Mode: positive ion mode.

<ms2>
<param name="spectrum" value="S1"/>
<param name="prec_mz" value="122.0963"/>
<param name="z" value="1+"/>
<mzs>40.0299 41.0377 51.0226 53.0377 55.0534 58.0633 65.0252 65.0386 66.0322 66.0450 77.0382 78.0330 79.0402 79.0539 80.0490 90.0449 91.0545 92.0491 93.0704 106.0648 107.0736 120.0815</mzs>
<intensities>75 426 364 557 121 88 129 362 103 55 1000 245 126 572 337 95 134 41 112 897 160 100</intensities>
<ann>"" "C3H5+ (C5H7N lost)" "C4H3+ (C4H9N lost)" "C4H5+ (C4H7N lost)" "C4H7+ (C4H5N lost)" "" "C4H3N+•" "C5H5+ (C3H7N lost)" "" "" "C6H5+ (C2H7N lost)" "C5H4N+ (C3H8 lost)" "" "C6H7+ (C2H5N lost)" "C5H6N+ (C3H6 lost)" "" "C7H7+ (CH5N lost)" "C6H6N+ (C2H6 lost)" "C7H9+ (CH3N lost)" "C7H8N+ (CH4 lost)" "C7H9N+•" ""</ann>
</ms2>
Ion formula C8H12N+; adduct and structure open. Estimated probability 1.00. Retention time: 14.1 min.

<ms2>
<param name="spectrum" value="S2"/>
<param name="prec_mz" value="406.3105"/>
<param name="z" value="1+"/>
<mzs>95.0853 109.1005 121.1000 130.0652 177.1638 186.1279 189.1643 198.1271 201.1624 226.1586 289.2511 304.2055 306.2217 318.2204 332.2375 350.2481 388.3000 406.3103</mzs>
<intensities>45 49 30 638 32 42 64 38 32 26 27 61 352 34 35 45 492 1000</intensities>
<ann>"C7H11+" "C8H13+" "C9H13+" "C9H8N+" "C13H21+" "C13H16N+" "C14H21+" "C14H16N+" "C15H21+" "C16H20N+ (C12H20O lost)" "C20H33O+ (C8H7N lost)" "C22H26N+ (C6H14O lost)" "C22H28N+ (C6H12O lost)" "C23H28N+ (C5H12O lost)" "C24H30N+ (C4H10O lost)" "C24H32NO+ (C4H8 lost)" "C28H38N+ (H2O lost)" "precursor"</ann>
</ms2>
Ion C28H40NO+, likely [M+H]+ of C28H39NO; structure open. Estimated probability 0.95. Retention time: 14.1 min.
Ranked candidates for C28H39NO [M+H]+: Nominine, C=C1CCC2(C)C(C)CCC(O)C2(CCC=C(C)C)C1Cc1c[nH]c2ccccc12 0.07; Aflavinine, CC(C)C1=C(c2c[nH]c3ccccc23)C2C(C)CCC3(C)C(C)CCC(O)C23CC1 0.03; something else 0.90

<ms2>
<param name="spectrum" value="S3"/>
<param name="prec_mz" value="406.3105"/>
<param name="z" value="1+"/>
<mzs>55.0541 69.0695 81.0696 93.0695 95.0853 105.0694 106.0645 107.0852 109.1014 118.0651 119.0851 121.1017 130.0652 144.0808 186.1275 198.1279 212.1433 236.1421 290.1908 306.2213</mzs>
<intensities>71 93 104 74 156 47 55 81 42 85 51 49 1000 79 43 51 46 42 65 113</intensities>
<ann>"C4H7+" "C5H9+" "C6H9+" "C7H9+" "C7H11+" "C8H9+" "C7H8N+" "C8H11+" "C8H13+" "C8H8N+" "C9H11+" "C9H13+" "C9H8N+" "C10H10N+" "C13H16N+" "C14H16N+" "C15H18N+ (C13H22O lost)" "C17H18N+ (C11H22O lost)" "C21H24N+ (C7H16O lost)" "C22H28N+ (C6H12O lost)"</ann>
</ms2>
Ion C28H40NO+, likely [M+H]+ of C28H39NO; structure open. Estimated probability 0.96. Retention time: 14.1 min.

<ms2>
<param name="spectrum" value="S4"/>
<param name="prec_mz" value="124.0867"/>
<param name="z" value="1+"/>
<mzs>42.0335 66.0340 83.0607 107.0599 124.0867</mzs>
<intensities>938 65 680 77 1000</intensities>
<ann>"C2H4N+ (C4H6N2 lost)" "C4H4N+ (C2H6N2 lost)" "C4H7N2+ (C2H3N lost)" "C6H7N2+ (NH3 lost)" "precursor"</ann>
</ms2>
Ion formula C6H10N3+; adduct and structure open. Estimated probability 1.00. Retention time: 14.1 min.

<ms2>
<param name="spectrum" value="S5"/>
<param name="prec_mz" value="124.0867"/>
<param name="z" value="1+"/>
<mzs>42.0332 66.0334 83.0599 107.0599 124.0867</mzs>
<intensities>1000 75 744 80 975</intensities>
<ann>"C2H4N+ (C4H6N2 lost)" "C4H4N+ (C2H6N2 lost)" "C4H7N2+ (C2H3N lost)" "C6H7N2+ (NH3 lost)" "precursor"</ann>
</ms2>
Ion formula C6H10N3+; adduct and structure open. Estimated probability 1.00. Retention time: 14.1 min.

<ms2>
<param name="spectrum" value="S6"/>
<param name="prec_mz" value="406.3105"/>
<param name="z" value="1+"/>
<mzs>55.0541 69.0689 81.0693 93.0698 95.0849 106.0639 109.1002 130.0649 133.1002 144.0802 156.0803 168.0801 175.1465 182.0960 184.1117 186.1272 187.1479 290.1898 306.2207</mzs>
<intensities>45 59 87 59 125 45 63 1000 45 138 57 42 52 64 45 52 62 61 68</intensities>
<ann>"C4H7+" "C5H9+" "C6H9+" "C7H9+" "C7H11+" "C7H8N+" "C8H13+" "C9H8N+" "C10H13+" "C10H10N+" "C11H10N+" "C12H10N+" "" "C13H12N+" "C13H14N+" "C13H16N+" "C14H19+" "C21H24N+ (C7H16O lost)" "C22H28N+ (C6H12O lost)"</ann>
</ms2>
Ion C28H40NO+, likely [M+H]+ of C28H39NO; structure open. Estimated probability 0.95. Retention time: 14.1 min.

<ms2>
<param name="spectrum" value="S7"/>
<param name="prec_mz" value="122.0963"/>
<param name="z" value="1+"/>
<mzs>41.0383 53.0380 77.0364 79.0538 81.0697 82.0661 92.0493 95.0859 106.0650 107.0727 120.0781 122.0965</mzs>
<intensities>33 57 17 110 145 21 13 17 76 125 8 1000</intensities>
<ann>"C3H5+ (C5H7N lost)" "C4H5+ (C4H7N lost)" "" "C6H7+ (C2H5N lost)" "C6H9+ (C2H3N lost)" "" "C6H6N+ (C2H6 lost)" "C7H11+ (HCN lost)" "C7H8N+ (CH4 lost)" "C7H9N+•" "" "precursor"</ann>
</ms2>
Ion formula C8H12N+; adduct and structure open. Estimated probability 1.00. Retention time: 14.2 min.

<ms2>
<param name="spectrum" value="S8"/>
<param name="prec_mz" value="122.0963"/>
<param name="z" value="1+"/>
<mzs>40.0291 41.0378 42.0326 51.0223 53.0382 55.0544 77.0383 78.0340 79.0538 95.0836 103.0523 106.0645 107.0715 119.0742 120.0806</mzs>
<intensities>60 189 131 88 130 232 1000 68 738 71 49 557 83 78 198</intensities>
<ann>"" "C3H5+ (C5H7N lost)" "" "C4H3+ (C4H9N lost)" "C4H5+ (C4H7N lost)" "C4H7+ (C4H5N lost)" "C6H5+ (C2H7N lost)" "C5H4N+ (C3H8 lost)" "C6H7+ (C2H5N lost)" "" "" "C7H8N+ (CH4 lost)" "" "" ""</ann>
</ms2>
Ion C8H12N+, likely [M+H]+ of C8H11N; structure open. Likely class: Pyridines and derivatives. Estimated probability 0.98. Retention time: 14.2 min.
Ranked candidates for C8H11N [M+H]+: 2,4,6-Trimethylpyridine, Cc1cc(C)nc(C)c1 0.28; 2,3,6-trimethylpyridine, Cc1ccc(C)c(C)n1 0.06; 2,3,5-Trimethylpyridine, Cc1cnc(C)c(C)c1 0.04; something else 0.62

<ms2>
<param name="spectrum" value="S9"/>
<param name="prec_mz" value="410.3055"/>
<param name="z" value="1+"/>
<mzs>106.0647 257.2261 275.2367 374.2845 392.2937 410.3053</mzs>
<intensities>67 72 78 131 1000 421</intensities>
<ann>"C7H8N+" "C19H29+ (C8H11NO2 lost)" "C19H31O+ (C8H9NO lost)" "C27H36N+ (2 H2O lost)" "C27H38NO+ (H2O lost)" "precursor"</ann>
</ms2>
Ion formula C27H40NO2+; adduct and structure open. Estimated probability 1.00. Retention time: 14.2 min.

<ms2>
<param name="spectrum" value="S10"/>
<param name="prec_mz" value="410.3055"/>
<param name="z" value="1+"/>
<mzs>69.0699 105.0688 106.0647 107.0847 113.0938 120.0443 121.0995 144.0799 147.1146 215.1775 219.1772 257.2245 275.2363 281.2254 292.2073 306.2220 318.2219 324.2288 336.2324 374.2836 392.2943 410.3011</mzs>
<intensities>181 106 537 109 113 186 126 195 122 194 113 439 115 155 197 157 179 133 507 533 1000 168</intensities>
<ann>"C5H9+" "C8H9+" "C7H8N+" "C8H11+" "" "C7H6NO+" "" "C10H10N+" "" "" "" "" "C19H31O+ (C8H9NO lost)" "C21H29+ (C6H11NO2 lost)" "" "C22H28N+ (C5H12O2 lost)" "" "" "C23H30NO+ (C4H10O lost)" "C27H36N+ (2 H2O lost)" "C27H38NO+ (H2O lost)" "precursor"</ann>
</ms2>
Ion formula C27H40NO2+; adduct and structure open. Estimated probability 0.92. Retention time: 14.2 min.

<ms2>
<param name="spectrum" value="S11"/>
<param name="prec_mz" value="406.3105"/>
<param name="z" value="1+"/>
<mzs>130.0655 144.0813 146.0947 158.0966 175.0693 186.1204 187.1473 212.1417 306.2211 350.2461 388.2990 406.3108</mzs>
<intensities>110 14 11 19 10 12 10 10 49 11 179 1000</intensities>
<ann>"C9H8N+" "C10H10N+" "" "C11H12N+" "" "" "C14H19+" "" "C22H28N+ (C6H12O lost)" "C24H32NO+ (C4H8 lost)" "C28H38N+ (H2O lost)" "precursor"</ann>
</ms2>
Ion C28H40NO+, likely [M+H]+ of C28H39NO; structure open. Estimated probability 0.93. Retention time: 14.2 min.
Ranked candidates for C28H39NO [M+H]+: Nominine, C=C1CCC2(C)C(C)CCC(O)C2(CCC=C(C)C)C1Cc1c[nH]c2ccccc12 0.15; CC(C)=CC1CC23C(CCC(C)C2(C)CCC(C)C3Cc2c[nH]c3ccccc23)O1 (in silico) 0.04; CC(C)=CCCC1(C)C2=C(CCC1O)C(C)(Cc1c[nH]c3ccccc13)C(C)CC2 0.04; something else 0.77

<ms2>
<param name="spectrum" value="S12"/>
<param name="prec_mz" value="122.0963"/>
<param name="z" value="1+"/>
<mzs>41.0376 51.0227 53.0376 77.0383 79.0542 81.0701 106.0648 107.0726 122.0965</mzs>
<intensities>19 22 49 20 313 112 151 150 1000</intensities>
<ann>"C3H5+ (C5H7N lost)" "C4H3+ (C4H9N lost)" "C4H5+ (C4H7N lost)" "C6H5+ (C2H7N lost)" "C6H7+ (C2H5N lost)" "C6H9+ (C2H3N lost)" "C7H8N+ (CH4 lost)" "C7H9N+•" "precursor"</ann>
</ms2>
Ion formula C8H12N+; adduct and structure open. Estimated probability 1.00. Retention time: 14.2 min.

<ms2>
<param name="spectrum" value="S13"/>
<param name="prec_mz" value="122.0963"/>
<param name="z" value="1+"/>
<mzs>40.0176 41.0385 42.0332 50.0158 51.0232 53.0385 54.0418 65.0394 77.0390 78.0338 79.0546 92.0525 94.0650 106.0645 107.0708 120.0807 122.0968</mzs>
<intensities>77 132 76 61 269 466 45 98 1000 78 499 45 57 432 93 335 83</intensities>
<ann>"C2H2N+ (C6H10 lost)" "C3H5+ (C5H7N lost)" "C2H4N+ (C6H8 lost)" "" "C4H3+ (C4H9N lost)" "C4H5+ (C4H7N lost)" "" "C5H5+ (C3H7N lost)" "C6H5+ (C2H7N lost)" "C5H4N+ (C3H8 lost)" "C6H7+ (C2H5N lost)" "" "C6H8N+ (C2H4 lost)" "C7H8N+ (CH4 lost)" "" "" "precursor"</ann>
</ms2>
Ion C8H12N+, likely [M+H]+ of C8H11N; structure open. Estimated probability 0.99. Retention time: 14.2 min.
Ranked candidates for C8H11N [M+H]+: 2,4,6-Trimethylpyridine, Cc1cc(C)nc(C)c1 0.28; 2,3,6-trimethylpyridine, Cc1ccc(C)c(C)n1 0.06; 2,3,5-Trimethylpyridine, Cc1cnc(C)c(C)c1 0.04; something else 0.62

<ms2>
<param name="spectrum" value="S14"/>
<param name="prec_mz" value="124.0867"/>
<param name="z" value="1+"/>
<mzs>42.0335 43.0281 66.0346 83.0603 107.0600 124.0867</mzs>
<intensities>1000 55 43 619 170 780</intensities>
<ann>"C2H4N+ (C4H6N2 lost)" "" "C4H4N+ (C2H6N2 lost)" "C4H7N2+ (C2H3N lost)" "C6H7N2+ (NH3 lost)" "precursor"</ann>
</ms2>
Ion formula C6H10N3+; adduct and structure open. Estimated probability 1.00. Retention time: 14.2 min.

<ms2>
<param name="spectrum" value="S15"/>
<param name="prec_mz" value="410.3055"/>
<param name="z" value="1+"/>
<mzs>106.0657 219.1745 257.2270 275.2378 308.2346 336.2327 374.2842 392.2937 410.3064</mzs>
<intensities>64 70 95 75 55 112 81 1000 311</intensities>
<ann>"C7H8N+" "C15H23O+ (C12H17NO lost)" "" "" "" "C23H30NO+ (C4H10O lost)" "C27H36N+ (2 H2O lost)" "C27H38NO+ (H2O lost)" "precursor"</ann>
</ms2>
Ion C27H40NO2+, likely [M+H]+ of C27H39NO2; structure open. Estimated probability 0.93. Retention time: 14.2 min.

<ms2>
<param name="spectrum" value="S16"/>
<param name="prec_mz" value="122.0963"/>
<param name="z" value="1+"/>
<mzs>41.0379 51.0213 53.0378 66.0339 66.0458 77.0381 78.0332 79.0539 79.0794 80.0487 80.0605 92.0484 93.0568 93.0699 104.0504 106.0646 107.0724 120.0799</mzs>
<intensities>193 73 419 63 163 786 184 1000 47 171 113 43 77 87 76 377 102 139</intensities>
<ann>"C3H5+ (C5H7N lost)" "" "C4H5+ (C4H7N lost)" "C4H4N+ (C4H8 lost)" "" "C6H5+ (C2H7N lost)" "C5H4N+ (C3H8 lost)" "C6H7+ (C2H5N lost)" "" "C5H6N+ (C3H6 lost)" "" "C6H6N+ (C2H6 lost)" "" "C7H9+ (CH3N lost)" "" "C7H8N+ (CH4 lost)" "C7H9N+•" ""</ann>
</ms2>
Ion C8H12N+, likely [M+H]+ of C8H11N; structure open. Estimated probability 0.98. Retention time: 14.2 min.
Ranked candidates for C8H11N [M+H]+: 2,4,6-Trimethylpyridine, Cc1cc(C)nc(C)c1 0.28; 2,3,6-trimethylpyridine, Cc1ccc(C)c(C)n1 0.06; 2,3,5-Trimethylpyridine, Cc1cnc(C)c(C)c1 0.04; something else 0.62

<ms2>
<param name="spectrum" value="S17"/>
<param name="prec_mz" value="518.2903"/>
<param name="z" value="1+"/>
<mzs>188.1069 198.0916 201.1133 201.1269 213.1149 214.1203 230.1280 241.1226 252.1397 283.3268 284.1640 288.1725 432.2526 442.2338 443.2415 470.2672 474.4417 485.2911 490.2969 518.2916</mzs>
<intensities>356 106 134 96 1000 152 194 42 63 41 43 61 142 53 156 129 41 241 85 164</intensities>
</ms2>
Not annotated. Retention time: 14.2 min.

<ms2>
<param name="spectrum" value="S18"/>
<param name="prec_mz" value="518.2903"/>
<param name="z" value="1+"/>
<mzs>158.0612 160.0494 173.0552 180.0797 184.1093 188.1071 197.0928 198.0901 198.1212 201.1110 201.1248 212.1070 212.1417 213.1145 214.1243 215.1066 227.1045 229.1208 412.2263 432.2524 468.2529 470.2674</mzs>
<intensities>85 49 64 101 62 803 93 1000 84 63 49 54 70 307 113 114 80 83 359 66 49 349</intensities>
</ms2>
Not annotated. Retention time: 14.2 min.

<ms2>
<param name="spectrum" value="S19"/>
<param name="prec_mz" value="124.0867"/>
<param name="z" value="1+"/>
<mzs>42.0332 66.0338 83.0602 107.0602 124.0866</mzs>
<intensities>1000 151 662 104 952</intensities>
<ann>"C2H4N+ (C4H6N2 lost)" "C4H4N+ (C2H6N2 lost)" "C4H7N2+ (C2H3N lost)" "C6H7N2+ (NH3 lost)" "precursor"</ann>
</ms2>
Ion formula C6H10N3+; adduct and structure open. Estimated probability 1.00. Retention time: 14.3 min.

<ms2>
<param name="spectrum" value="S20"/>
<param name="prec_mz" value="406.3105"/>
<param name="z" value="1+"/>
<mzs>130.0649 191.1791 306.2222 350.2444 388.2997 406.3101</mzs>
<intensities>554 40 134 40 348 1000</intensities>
<ann>"C9H8N+" "C14H23+" "C22H28N+ (C6H12O lost)" "" "C28H38N+ (H2O lost)" "precursor"</ann>
</ms2>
Ion C28H40NO+, likely [M+H]+ of C28H39NO; structure open. Estimated probability 0.93. Retention time: 14.3 min.
Ranked candidates for C28H39NO [M+H]+: Nominine, C=C1CCC2(C)C(C)CCC(O)C2(CCC=C(C)C)C1Cc1c[nH]c2ccccc12 0.15; CC(C)=CC1CC23C(CCC(C)C2(C)CCC(C)C3Cc2c[nH]c3ccccc23)O1 (in silico) 0.04; CC(C)=CCCC1(C)C2=C(CCC1O)C(C)(Cc1c[nH]c3ccccc13)C(C)CC2 0.04; something else 0.77

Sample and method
Sample origin: Aspergillus section Flavi
MS platform: Agilent Quadrupole Time-of-Flight LC/MS
This injection: extract: isopropanol:ethyl acetate (1:3) with 1% formic acid; medium: Czapek yeast agar (CYA); material: agar culture plugs; time: 7 days
Dataset: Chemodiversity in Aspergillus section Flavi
